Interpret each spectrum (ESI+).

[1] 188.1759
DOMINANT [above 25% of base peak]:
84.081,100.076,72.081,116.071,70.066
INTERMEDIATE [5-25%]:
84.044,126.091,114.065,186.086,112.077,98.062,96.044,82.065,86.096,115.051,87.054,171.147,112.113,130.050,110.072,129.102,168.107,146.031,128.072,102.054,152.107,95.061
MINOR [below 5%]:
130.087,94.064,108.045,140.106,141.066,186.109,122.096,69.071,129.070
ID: Fragment formulas: 100.076 C5H10NO+, 84.081 C5H10N+, 72.081 C4H10N+, 70.066 C4H8N+. Ion C9H22N3O+, likely [M+H]+ of C9H21N3O; structure open. Class: Carboximidic acids and derivatives. Estimated probability 0.95. RT = 0.3 min.
Structure candidates for C9H21N3O [M+H]+, most likely first: N1-Acetylspermidine, CC(=O)NCCCNCCCCN: 0.21 | N8-Acetylspermidine, CC(=O)NCCCCNCCCN: 0.03 | none of these: 0.76

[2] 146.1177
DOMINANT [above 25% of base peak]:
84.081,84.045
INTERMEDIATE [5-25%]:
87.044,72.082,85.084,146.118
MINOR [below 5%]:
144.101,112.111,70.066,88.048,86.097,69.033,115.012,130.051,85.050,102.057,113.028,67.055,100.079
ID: The ion is C7H16NO2+. Estimated probability 0.99. RT = 0.3 min

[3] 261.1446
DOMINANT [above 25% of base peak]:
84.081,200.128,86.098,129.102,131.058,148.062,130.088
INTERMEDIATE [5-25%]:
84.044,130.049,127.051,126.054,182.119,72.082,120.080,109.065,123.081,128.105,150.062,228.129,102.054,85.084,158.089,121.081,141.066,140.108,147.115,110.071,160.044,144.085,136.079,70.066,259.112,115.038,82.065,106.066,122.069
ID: Peaks explained: 200.128 C10H18NO3+, 148.062 C5H10NO4+, 129.102 C6H13N2O+, 84.081 C5H10N+. The ion is C11H21N2O5+. Estimated probability 0.92. RT = 0.4 min

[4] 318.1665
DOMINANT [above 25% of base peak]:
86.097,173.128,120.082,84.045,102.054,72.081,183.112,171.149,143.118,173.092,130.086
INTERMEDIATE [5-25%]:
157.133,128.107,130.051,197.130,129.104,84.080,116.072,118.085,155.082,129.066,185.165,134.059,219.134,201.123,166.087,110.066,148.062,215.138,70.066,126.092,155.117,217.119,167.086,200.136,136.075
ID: Ion C13H24N3O6+, likely [M+H]+ of C13H23N3O6; structure open. Estimated probability 0.98. RT = 0.5 min

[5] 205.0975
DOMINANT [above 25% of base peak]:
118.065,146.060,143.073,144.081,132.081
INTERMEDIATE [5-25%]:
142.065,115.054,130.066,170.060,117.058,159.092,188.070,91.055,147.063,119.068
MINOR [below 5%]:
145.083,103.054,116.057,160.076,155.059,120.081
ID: Neutral formula C11H12N2O2 ([M+H]+); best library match Tryptophan, SMILES NC(Cc1c[nH]c2ccccc12)C(=O)O. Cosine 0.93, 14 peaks. RT = 0.9 min

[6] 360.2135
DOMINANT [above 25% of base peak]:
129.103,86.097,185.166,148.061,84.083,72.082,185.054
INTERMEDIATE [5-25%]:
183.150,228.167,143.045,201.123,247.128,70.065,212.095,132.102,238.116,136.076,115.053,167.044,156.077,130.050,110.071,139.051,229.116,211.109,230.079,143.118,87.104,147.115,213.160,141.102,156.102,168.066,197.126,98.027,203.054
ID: Fragment formulas: 185.166 C10H21N2O+, 183.150 C10H19N2O+, 148.061 C5H10NO4+, 143.045 C5H7N2O3+, 129.103 C6H13N2O+, 86.097 C5H12N+. Ion C16H30N3O6+, likely [M+H]+ of C16H29N3O6; structure open. Class: Polypeptides. Estimated probability 0.90. RT = 0.7 min.
Structure candidates for C16H29N3O6 [M+H]+, most likely first: Val-Ile-Glu, CCC(C)C(NC(=O)C(N)C(C)C)C(=O)NC(CCC(=O)O)C(=O)O: 0.06 | Leu-Val-Glu, CC(C)CC(N)C(=O)NC(C(=O)NC(CCC(=O)O)C(=O)O)C(C)C: 0.04 | Ile-Val-Glu, CCC(C)C(N)C(=O)NC(C(=O)NC(CCC(=O)O)C(=O)O)C(C)C: 0.04 | none of these: 0.86

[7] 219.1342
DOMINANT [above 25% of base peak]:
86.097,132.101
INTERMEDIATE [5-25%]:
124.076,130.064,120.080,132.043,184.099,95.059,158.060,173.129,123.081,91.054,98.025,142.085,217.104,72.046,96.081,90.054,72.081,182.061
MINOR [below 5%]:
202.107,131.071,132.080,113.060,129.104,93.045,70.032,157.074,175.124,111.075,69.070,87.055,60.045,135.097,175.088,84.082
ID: Main product ions: 173.129 C8H17N2O2+, 132.101 C6H14NO2+, 124.076 C7H10NO+, 120.080 C8H10N+, 91.054 C7H7+, 86.097 C5H12N+. Ion C9H19N2O4+, likely [M+H]+ of C9H18N2O4; structure open. Class: Carboxylic acids and derivatives. Estimated probability 0.95. RT = 0.6 min

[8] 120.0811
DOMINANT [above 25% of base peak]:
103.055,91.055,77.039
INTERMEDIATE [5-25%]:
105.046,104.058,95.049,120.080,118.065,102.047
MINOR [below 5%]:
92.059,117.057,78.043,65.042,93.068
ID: The ion is C8H10N+. Estimated probability 1.00. RT = 0.5 min

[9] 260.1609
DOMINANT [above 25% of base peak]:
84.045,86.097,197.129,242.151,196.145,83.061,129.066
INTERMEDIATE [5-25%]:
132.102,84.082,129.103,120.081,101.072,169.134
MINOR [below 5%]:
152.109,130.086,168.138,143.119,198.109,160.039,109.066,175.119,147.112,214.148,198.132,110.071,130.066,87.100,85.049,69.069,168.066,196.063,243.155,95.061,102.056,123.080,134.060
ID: Main product ions: 242.151 C11H20N3O3+, 197.129 C10H17N2O2+, 86.097 C5H12N+, 84.045 C4H6NO+. Ion C11H22N3O4+, likely [M+H]+ of C11H21N3O4; structure open. Class: Carboxylic acids and derivatives. Estimated probability 0.96. RT = 0.5 min.
Structure candidates for C11H21N3O4 [M+H]+, most likely first: Gln-Ile, CCC(C)C(NC(=O)C(N)CCC(N)=O)C(=O)O: 0.10 | Gln-Leu, CC(C)CC(NC(=O)C(N)CCC(N)=O)C(=O)O: 0.06 | none of these: 0.84

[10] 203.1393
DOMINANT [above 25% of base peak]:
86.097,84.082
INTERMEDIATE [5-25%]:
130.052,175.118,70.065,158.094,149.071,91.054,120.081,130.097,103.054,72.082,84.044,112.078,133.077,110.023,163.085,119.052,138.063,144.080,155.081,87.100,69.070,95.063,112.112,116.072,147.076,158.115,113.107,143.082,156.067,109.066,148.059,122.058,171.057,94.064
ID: Assigned ions: 120.081 C8H10N+, 103.054 C8H7+, 91.054 C7H7+, 86.097 C5H12N+, 84.044 C4H6NO+, 70.065 C4H8N+. The ion is C9H19N2O3+. Class: Carboxylic acids and derivatives. Estimated probability 0.97. RT = 0.4 min

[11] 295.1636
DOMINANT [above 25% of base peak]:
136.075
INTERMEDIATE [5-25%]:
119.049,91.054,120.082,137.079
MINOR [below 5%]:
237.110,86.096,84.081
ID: Marker ions: 136.075 tyrosine immonium, 91.054 benzyl/tropylium. C15H22N2O4, [M+H]+: H-Tyr-Leu-OH or an isomer (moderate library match). CC(C)CC(NC(=O)C(N)Cc1ccc(O)cc1)C(=O)O The isomer H-Tyr-Ile-OH (CCC(C)C(NC(=O)C(N)Cc1ccc(O)cc1)C(=O)O) fits about as well. Compound class: Carboxylic acids and derivatives. RT = 1.6 min

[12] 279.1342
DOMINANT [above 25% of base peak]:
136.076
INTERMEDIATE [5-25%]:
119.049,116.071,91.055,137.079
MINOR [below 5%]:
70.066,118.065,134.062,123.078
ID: Marker ions: 136.076 tyrosine immonium, 91.055 benzyl/tropylium, 70.066 pyrrolinium (proline/pyrrolidine immonium). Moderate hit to tyrosyl-proline, O=C(C(N)Cc1ccc(O)cc1)N1CCCC1C(=O)O; C14H18N2O4 as [M+H]+. The formula is firmer than the structure. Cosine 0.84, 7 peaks. RT = 0.7 min

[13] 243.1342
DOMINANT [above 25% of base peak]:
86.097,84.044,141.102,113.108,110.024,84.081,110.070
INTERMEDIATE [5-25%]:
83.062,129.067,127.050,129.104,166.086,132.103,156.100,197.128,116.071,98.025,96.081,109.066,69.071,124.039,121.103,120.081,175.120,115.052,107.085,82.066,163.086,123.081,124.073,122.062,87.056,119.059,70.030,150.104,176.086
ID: Ion C11H19N2O4+, likely [M+H]+ of C11H18N2O4; structure open. Estimated probability 0.88. RT = 0.6 min

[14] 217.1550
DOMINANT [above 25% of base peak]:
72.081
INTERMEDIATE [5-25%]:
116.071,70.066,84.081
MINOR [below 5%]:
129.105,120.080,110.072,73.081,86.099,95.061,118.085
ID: Ion C10H21N2O3+, likely [M+H]+ of C10H20N2O3; structure open. Class: Carboxylic acids and derivatives. Estimated probability 0.96. RT = 0.4 min.
Structure candidates for C10H20N2O3 [M+H]+, most likely first: Valylvaline, CC(C)C(N)C(=O)NC(C(=O)O)C(C)C: 0.16 | none of these: 0.84

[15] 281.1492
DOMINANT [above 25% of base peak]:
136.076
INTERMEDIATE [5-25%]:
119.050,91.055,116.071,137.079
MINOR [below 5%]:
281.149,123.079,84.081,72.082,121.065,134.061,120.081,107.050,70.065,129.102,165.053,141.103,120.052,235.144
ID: Level 3: C14H20N2O4 | [M+H]+ | Tyrosyl-Valine or isomer | CC(C)C(NC(=O)C(N)Cc1ccc(O)cc1)C(=O)O. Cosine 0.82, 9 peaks. RT = 0.6 min

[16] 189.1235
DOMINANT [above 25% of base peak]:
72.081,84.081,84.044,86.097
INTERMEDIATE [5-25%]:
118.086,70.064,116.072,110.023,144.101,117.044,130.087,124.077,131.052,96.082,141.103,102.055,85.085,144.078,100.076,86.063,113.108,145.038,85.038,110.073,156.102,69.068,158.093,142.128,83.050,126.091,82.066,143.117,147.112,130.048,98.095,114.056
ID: Main product ions: 86.097 C5H12N+, 84.081 C5H10N+, 84.044 C4H6NO+, 72.081 C4H10N+. Ion C8H17N2O3+, likely [M+H]+ of C8H16N2O3; structure open. Class: Carboxylic acids and derivatives. Estimated probability 0.82. RT = 0.3 min.
Structure candidates for C8H16N2O3 [M+H]+, most likely first: Ala-Val, CC(N)C(=O)NC(C(=O)O)C(C)C: 0.15 | none of these: 0.85

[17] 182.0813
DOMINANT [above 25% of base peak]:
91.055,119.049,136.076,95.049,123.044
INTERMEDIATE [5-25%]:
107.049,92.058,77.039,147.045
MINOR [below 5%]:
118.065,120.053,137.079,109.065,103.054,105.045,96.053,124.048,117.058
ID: Tyrosine, C9H11NO3, [M+H]+, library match (level 2). SMILES NC(Cc1ccc(O)cc1)C(=O)O. Class: Organic acids and derivatives / Carboxylic acids and derivatives. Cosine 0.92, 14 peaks. RT = 0.3 min

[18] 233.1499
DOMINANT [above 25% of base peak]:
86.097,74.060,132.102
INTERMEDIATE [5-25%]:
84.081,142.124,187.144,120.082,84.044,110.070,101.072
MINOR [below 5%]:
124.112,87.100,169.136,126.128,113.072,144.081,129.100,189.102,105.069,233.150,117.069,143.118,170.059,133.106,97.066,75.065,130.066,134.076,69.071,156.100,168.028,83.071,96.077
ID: Assigned ions: 86.097 C5H12N+, 74.060 C3H8NO+. Ion C10H21N2O4+, likely [M+H]+ of C10H20N2O4; structure open. Class: Carboxylic acids and derivatives. Estimated probability 0.98. RT = 0.6 min.
Structure candidates for C10H20N2O4 [M+H]+, most likely first: Thr-Ile, CCC(C)C(NC(=O)C(N)C(C)O)C(=O)O: 0.18 | Threonylleucine, CC(C)CC(NC(=O)C(N)C(C)O)C(=O)O: 0.06 | none of these: 0.76

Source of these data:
Organism or sample type: Homo sapiens
Mass spectrometer: maXis
Study design: Untargeted LC-MS/MS of human fecal swab extracts to test swab collection and wash extraction for a feeding study. Samples are fecal swabs, run with extraction blanks and standard mixes.
Material: feces (swab extract)
Extract: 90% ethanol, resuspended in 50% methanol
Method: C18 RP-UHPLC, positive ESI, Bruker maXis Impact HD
Study: feeding study
